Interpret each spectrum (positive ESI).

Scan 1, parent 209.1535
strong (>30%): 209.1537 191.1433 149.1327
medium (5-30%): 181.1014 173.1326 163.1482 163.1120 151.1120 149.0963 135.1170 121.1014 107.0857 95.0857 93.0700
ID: The ion is C13H21O2+. Eluted at 17.2 min.
Peak assignments: 93.0700 C7H9+ | 95.0857 C7H11+ | 107.0857 C8H11+ | 121.1014 C9H13+ (C4H8O2 lost) | 135.1170 C10H15+ (C3H6O2 lost) | 149.0963 C10H13O+ (C3H8O lost) | 149.1327 C11H17+ (C2H4O2 lost) | 151.1120 C10H15O+ (C3H6O lost) | 163.1120 C11H15O+ (C2H6O lost) | 163.1482 C12H19+ (CH2O2 lost) | 173.1326 C13H17+ (2 H2O lost) | 191.1433 C13H19O+ (H2O lost) | 209.1537 C13H21O2+ precursor

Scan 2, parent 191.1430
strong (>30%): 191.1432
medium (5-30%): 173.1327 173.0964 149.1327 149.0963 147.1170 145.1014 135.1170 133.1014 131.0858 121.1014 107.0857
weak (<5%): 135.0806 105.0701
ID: The ion is C13H19O+. Eluted at 17.1 min.
Peak assignments: 105.0701 C8H9+ (C5H10O lost) | 107.0857 C8H11+ (C5H8O lost) | 121.1014 C9H13+ (C4H6O lost) | 131.0858 C10H11+ (C3H8O lost) | 133.1014 C10H13+ (C3H6O lost) | 135.0806 C9H11O+ (C4H8 lost) | 135.1170 C10H15+ (C3H4O lost) | 145.1014 C11H13+ (C2H6O lost) | 147.1170 C11H15+ (C2H4O lost) | 149.0963 C10H13O+ (C3H6 lost) | 149.1327 C11H17+ (C2H2O lost) | 173.1327 C13H17+ (H2O lost) | 191.1432 C13H19O+ precursor

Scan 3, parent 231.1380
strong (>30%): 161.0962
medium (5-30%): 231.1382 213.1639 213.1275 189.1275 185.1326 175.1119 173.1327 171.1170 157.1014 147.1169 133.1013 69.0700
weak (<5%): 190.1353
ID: The ion is C15H19O2+. Eluted at 17.2 min.
Peak assignments: 69.0700 C5H9+ | 133.1013 C10H13+ (C5H6O2 lost) | 147.1169 C11H15+ (C4H4O2 lost) | 157.1014 C12H13+ (C3H6O2 lost) | 161.0962 C11H13O+ (C4H6O lost) | 171.1170 C13H15+ (C2H4O2 lost) | 173.1327 C13H17+ (C2H2O2 lost) | 175.1119 C12H15O+ (C3H4O lost) | 185.1326 C14H17+ (CH2O2 lost) | 189.1275 C13H17O+ (C2H2O lost) | 213.1275 C15H17O+ (H2O lost) | 231.1382 C15H19O2+ precursor

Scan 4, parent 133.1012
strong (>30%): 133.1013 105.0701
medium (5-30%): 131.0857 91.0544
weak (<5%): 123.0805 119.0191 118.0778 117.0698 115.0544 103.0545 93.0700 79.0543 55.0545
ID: The ion is C10H13+. Eluted at 17.2 min.
Peak assignments: 79.0543 C6H7+ (C4H6 lost) | 91.0544 C7H7+ (C3H6 lost) | 93.0700 C7H9+ (C3H4 lost) | 103.0545 C8H7+ (C2H6 lost) | 105.0701 C8H9+ (C2H4 lost) | 133.1013 C10H13+ precursor

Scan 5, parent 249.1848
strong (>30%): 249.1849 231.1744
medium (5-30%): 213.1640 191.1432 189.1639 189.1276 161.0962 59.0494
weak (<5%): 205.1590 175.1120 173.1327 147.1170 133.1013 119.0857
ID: C16H25O2+; most likely C16H24O2 as [M+H]+. No structure assigned. Eluted at 17.2 min.
Chance of each structure for C16H24O2 [M+H]+: 0.13 CC1=C2CC3CC(CO)C(C)C2(CC1=O)C3(C)C | 0.08 CCCC1CCC2=C(CCC3(C)C2=CCC3O)O1 | 0.04 CC1(C)CCCC2(C)C1=CC(=O)C1(C)OCCC21 | 0.75 not listed
Peak assignments: 59.0494 C3H7O+ | 133.1013 C10H13+ | 147.1170 C11H15+ | 161.0962 C11H13O+ (C5H12O lost) | 173.1327 C13H17+ (C3H8O2 lost) | 175.1120 C12H15O+ (C4H10O lost) | 189.1276 C13H17O+ (C3H8O lost) | 189.1639 C14H21+ (C2H4O2 lost) | 191.1432 C13H19O+ (C3H6O lost) | 213.1640 C16H21+ (2 H2O lost) | 231.1744 C16H23O+ (H2O lost) | 249.1849 C16H25O2+ precursor

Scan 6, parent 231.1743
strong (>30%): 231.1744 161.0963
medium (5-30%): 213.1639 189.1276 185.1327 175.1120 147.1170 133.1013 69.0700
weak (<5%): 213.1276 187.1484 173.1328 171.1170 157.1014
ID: The ion is C16H23O+. Eluted at 17.1 min.
Peak assignments: 69.0700 C5H9+ | 133.1013 C10H13+ (C6H10O lost) | 147.1170 C11H15+ (C5H8O lost) | 157.1014 C12H13+ (C4H10O lost) | 161.0963 C11H13O+ (C5H10 lost) | 171.1170 C13H15+ (C3H8O lost) | 173.1328 C13H17+ (C3H6O lost) | 175.1120 C12H15O+ (C4H8 lost) | 185.1327 C14H17+ (C2H6O lost) | 189.1276 C13H17O+ (C3H6 lost) | 213.1639 C16H21+ (H2O lost) | 231.1744 C16H23O+ precursor

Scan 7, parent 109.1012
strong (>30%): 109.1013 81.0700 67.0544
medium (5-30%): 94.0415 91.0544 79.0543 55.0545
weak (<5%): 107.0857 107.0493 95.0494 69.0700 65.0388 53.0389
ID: The ion is C8H13+. May be an in-source fragment. Eluted at 17.1 min.
Peak assignments: 55.0545 C4H7+ (C4H6 lost) | 67.0544 C5H7+ (C3H6 lost) | 69.0700 C5H9+ (C3H4 lost) | 79.0543 C6H7+ (C2H6 lost) | 81.0700 C6H9+ (C2H4 lost) | 109.1013 C8H13+ precursor

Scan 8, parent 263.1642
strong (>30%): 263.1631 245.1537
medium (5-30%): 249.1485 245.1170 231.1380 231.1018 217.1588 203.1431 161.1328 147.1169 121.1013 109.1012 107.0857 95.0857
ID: The ion is C16H23O3+. Eluted at 17.1 min.
Peak assignments: 95.0857 C7H11+ | 107.0857 C8H11+ | 109.1012 C8H13+ | 121.1013 C9H13+ | 147.1169 C11H15+ | 161.1328 C12H17+ | 203.1431 C14H19O+ (C2H4O2 lost) | 217.1588 C15H21O+ (CH2O2 lost) | 231.1380 C15H19O2+ (CH4O lost) | 245.1537 C16H21O2+ (H2O lost) | 249.1485 C15H21O3+ (CH2 lost) | 263.1631 C16H23O3+ precursor

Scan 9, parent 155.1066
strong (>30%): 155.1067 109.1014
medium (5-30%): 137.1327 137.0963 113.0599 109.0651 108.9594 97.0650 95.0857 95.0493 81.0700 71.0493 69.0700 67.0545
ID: C9H15O2+; most likely C9H14O2 as [M+H]+. No structure assigned. Eluted at 17.2 min.
Peak assignments: 67.0545 C5H7+ (C4H8O2 lost) | 69.0700 C5H9+ (C4H6O2 lost) | 71.0493 C4H7O+ (C5H8O lost) | 81.0700 C6H9+ (C3H6O2 lost) | 95.0493 C6H7O+ (C3H8O lost) | 95.0857 C7H11+ (C2H4O2 lost) | 97.0650 C6H9O+ (C3H6O lost) | 109.0651 C7H9O+ (C2H6O lost) | 109.1014 C8H13+ (CH2O2 lost) | 113.0599 C6H9O2+ (C3H6 lost) | 137.0963 C9H13O+ (H2O lost) | 155.1067 C9H15O2+ precursor

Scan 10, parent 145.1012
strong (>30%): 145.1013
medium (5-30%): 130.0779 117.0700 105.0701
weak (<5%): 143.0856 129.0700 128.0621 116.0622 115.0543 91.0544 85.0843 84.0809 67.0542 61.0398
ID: The ion is C11H13+. Eluted at 17.3 min.
Peak assignments: 91.0544 C7H7+ (C4H6 lost) | 105.0701 C8H9+ (C3H4 lost) | 115.0543 C9H7+ (C2H6 lost) | 117.0700 C9H9+ (C2H4 lost) | 129.0700 C10H9+ (CH4 lost) | 130.0779 C10H10+• | 145.1013 C11H13+ precursor

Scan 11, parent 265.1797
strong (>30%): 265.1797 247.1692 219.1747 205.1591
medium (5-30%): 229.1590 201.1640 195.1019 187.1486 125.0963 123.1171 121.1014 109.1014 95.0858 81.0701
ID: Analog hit: parthenolide | C=C1C(=O)OC2C1CCC(C)=CCCC1(C)OC21 | [M+H]+ | delta +16.0313 | +CH4. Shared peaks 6, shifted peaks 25. Likely C16H24O3, observed as [M+H]+. The formula is firmer than the structure. Eluted at 17.3 min.
Peak assignments: 81.0701 C6H9+ | 95.0858 C7H11+ | 109.1014 C8H13+ | 121.1014 C9H13+ | 123.1171 C9H15+ | 125.0963 C8H13O+ | 187.1486 C14H19+ (C2H6O3 lost) | 201.1640 C15H21+ (CH2O2 + H2O lost) | 205.1591 C14H21O+ (C2H4O2 lost) | 219.1747 C15H23O+ (CH2O2 lost) | 229.1590 C16H21O+ (2 H2O lost) | 247.1692 C16H23O2+ (H2O lost) | 265.1797 C16H25O3+ precursor

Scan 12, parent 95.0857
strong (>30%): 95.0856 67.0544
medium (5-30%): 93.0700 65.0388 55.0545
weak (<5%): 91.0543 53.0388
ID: The ion is C7H11+. Eluted at 17.2 min.
Peak assignments: 55.0545 C4H7+ (C3H4 lost) | 65.0388 C5H5+ (C2H6 lost) | 67.0544 C5H7+ (C2H4 lost) | 95.0856 C7H11+ precursor

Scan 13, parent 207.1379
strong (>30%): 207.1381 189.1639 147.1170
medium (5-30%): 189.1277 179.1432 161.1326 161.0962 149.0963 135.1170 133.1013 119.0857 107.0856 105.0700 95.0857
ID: The ion is C13H19O2+. Eluted at 17.2 min.
Peak assignments: 95.0857 C7H11+ | 105.0700 C8H9+ | 107.0856 C8H11+ | 119.0857 C9H11+ (C4H8O2 lost) | 133.1013 C10H13+ (C3H6O2 lost) | 135.1170 C10H15+ (C3H4O2 lost) | 147.1170 C11H15+ (C2H4O2 lost) | 149.0963 C10H13O+ (C3H6O lost) | 161.0962 C11H13O+ (C2H6O lost) | 161.1326 C12H17+ (CH2O2 lost) | 179.1432 C12H19O+ (CO lost) | 189.1277 C13H17O+ (H2O lost) | 207.1381 C13H19O2+ precursor

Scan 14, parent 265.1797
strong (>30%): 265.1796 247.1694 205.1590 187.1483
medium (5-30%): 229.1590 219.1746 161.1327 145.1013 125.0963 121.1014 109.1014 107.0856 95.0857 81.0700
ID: The ion is C16H25O3+. Eluted at 17.1 min.
Peak assignments: 81.0700 C6H9+ | 95.0857 C7H11+ | 107.0856 C8H11+ | 109.1014 C8H13+ | 121.1014 C9H13+ | 125.0963 C8H13O+ | 145.1013 C11H13+ | 161.1327 C12H17+ | 187.1483 C14H19+ (C2H6O3 lost) | 205.1590 C14H21O+ (C2H4O2 lost) | 219.1746 C15H23O+ (CH2O2 lost) | 229.1590 C16H21O+ (2 H2O lost) | 247.1694 C16H23O2+ (H2O lost) | 265.1796 C16H25O3+ precursor

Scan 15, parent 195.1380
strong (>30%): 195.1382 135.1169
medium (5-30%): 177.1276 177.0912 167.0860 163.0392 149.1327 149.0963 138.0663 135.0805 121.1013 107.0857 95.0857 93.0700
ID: The ion is C12H19O2+. Eluted at 17.2 min.
Peak assignments: 93.0700 C7H9+ | 95.0857 C7H11+ | 107.0857 C8H11+ (C4H8O2 lost) | 121.1013 C9H13+ (C3H6O2 lost) | 135.0805 C9H11O+ (C3H8O lost) | 135.1169 C10H15+ (C2H4O2 lost) | 149.0963 C10H13O+ (C2H6O lost) | 149.1327 C11H17+ (CH2O2 lost) | 177.1276 C12H17O+ (H2O lost) | 195.1382 C12H19O2+ precursor

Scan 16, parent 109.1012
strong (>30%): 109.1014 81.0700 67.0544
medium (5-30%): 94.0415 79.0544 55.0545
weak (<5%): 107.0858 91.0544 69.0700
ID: The ion is C8H13+. Eluted at 17.3 min.
Peak assignments: 55.0545 C4H7+ (C4H6 lost) | 67.0544 C5H7+ (C3H6 lost) | 79.0544 C6H7+ (C2H6 lost) | 81.0700 C6H9+ (C2H4 lost) | 109.1014 C8H13+ precursor

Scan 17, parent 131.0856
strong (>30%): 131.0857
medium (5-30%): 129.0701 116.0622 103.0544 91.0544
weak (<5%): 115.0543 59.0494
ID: The ion is C10H11+. Eluted at 17.2 min.
Peak assignments: 91.0544 C7H7+ (C3H4 lost) | 103.0544 C8H7+ (C2H4 lost) | 115.0543 C9H7+ (CH4 lost) | 116.0622 C9H8+• | 131.0857 C10H11+ precursor

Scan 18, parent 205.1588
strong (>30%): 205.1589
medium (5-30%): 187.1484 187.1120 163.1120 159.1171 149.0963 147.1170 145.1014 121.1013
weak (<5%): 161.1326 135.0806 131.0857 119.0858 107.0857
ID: The ion is C14H21O+. Eluted at 17.1 min.
Peak assignments: 107.0857 C8H11+ (C6H10O lost) | 119.0858 C9H11+ (C5H10O lost) | 121.1013 C9H13+ (C5H8O lost) | 131.0857 C10H11+ (C4H10O lost) | 135.0806 C9H11O+ (C5H10 lost) | 145.1014 C11H13+ (C3H8O lost) | 147.1170 C11H15+ (C3H6O lost) | 149.0963 C10H13O+ (C4H8 lost) | 159.1171 C12H15+ (C2H6O lost) | 161.1326 C12H17+ (C2H4O lost) | 163.1120 C11H15O+ (C3H6 lost) | 187.1484 C14H19+ (H2O lost) | 205.1589 C14H21O+ precursor

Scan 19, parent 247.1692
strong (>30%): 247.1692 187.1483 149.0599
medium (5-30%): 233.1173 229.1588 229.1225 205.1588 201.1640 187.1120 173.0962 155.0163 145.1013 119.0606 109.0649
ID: The ion is C16H23O2+. Eluted at 17.2 min.
Peak assignments: 109.0649 C7H9O+ | 145.1013 C11H13+ | 149.0599 C9H9O2+ (C7H14 lost) | 173.0962 C12H13O+ (C4H10O lost) | 187.1120 C13H15O+ (C3H8O lost) | 187.1483 C14H19+ (C2H4O2 lost) | 201.1640 C15H21+ (CH2O2 lost) | 205.1588 C14H21O+ (C2H2O lost) | 229.1588 C16H21O+ (H2O lost) | 247.1692 C16H23O2+ precursor

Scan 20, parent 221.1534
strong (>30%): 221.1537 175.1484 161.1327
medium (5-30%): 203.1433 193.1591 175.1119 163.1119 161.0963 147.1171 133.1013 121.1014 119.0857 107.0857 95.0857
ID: The ion is C14H21O2+. Eluted at 17.2 min.
Peak assignments: 95.0857 C7H11+ | 107.0857 C8H11+ | 119.0857 C9H11+ | 121.1014 C9H13+ | 133.1013 C10H13+ (C4H8O2 lost) | 147.1171 C11H15+ (C3H6O2 lost) | 161.0963 C11H13O+ (C3H8O lost) | 161.1327 C12H17+ (C2H4O2 lost) | 163.1119 C11H15O+ (C3H6O lost) | 175.1119 C12H15O+ (C2H6O lost) | 175.1484 C13H19+ (CH2O2 lost) | 193.1591 C13H21O+ (CO lost) | 203.1433 C14H19O+ (H2O lost) | 221.1537 C14H21O2+ precursor

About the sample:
Instrument: Q Exactive HF
Run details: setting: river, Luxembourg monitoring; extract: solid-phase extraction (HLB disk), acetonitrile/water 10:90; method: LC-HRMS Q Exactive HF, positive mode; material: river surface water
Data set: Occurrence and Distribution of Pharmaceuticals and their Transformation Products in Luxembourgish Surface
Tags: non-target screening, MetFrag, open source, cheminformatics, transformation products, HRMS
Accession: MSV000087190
